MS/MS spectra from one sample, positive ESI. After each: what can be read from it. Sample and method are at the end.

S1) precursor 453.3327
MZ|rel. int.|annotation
187.0366|1.00|C9H8NaO3+
188.0400|0.06|
453.3339|0.69|C28H46NaO3+ (precursor)
-> Composition C28H46NaO3+; not identified further. Another ion of the same compound would help confirm this. RT 5.4 min.

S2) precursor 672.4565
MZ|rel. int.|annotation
57.0706|0.04|C4H9+
59.0611|0.03|
71.0736|0.03|
71.0863|0.05|C5H11+
86.0970|0.30|C5H12N+
95.0860|0.06|C7H11+
124.9999|0.09|
146.9818|0.31|C2H5NaO4P+
184.0734|1.00|
467.4130|0.06|C29H55O4+
489.3907|0.05|C29H54NaO4+ loss of C5H14NO4P
613.3831|0.10|C31H59NaO8P+ loss of C3H9N
614.3864|0.03|
672.4571|0.30|C34H68NNaO8P+ (precursor)
-> Composition C34H68NNaO8P+; not identified further. Likely class: Glycerophospholipids. RT 4.4 min.

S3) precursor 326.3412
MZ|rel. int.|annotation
57.0707|0.08|C4H9+
58.0294|0.02|C2H4NO+
71.0862|0.06|C5H11+
81.0704|0.01|C6H9+
83.0862|0.01|C6H11+
85.1019|0.04|C6H13+
88.0762|0.03|C4H10NO+
102.0917|0.06|C5H12NO+
116.1074|0.03|C6H14NO+
130.1230|0.01|C7H16NO+ loss of C14H28
150.0266|0.01|
159.0526|0.01|
176.0548|0.01|
326.3420|1.00|C21H44NO+ (precursor)
-> Composition C21H44NO+; not identified further. Likely class: Fatty Acyls. RT 4.5 min.

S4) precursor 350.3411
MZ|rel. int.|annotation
67.0550|0.03|C5H7+
69.0707|0.10|C5H9+
81.0704|0.06|C6H9+
83.0861|0.08|C6H11+
86.0970|0.04|C5H12N+
95.0860|0.07|C7H11+
97.1016|0.05|C7H13+
105.0735|0.04|
109.1016|0.05|C8H13+
112.0757|0.06|C6H10NO+
133.1043|0.05|
171.1201|0.07|
321.3163|0.03|C22H41O+ loss of CH3N
350.3417|1.00|C23H44NO+ (precursor)
-> Composition C23H44NO+; not identified further. RT 4.5 min.

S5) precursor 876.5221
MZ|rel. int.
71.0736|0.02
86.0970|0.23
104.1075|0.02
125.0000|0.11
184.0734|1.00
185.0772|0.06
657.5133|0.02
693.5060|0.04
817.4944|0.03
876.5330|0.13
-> Unassigned. RT 4.4 min.

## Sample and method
Organism or sample type: Homo sapiens
Material: plasma
Extract: chloroform/methanol (2:1)
Data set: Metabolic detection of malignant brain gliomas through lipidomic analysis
Keywords: Malignant brain gliomas, Lipidomics
Repository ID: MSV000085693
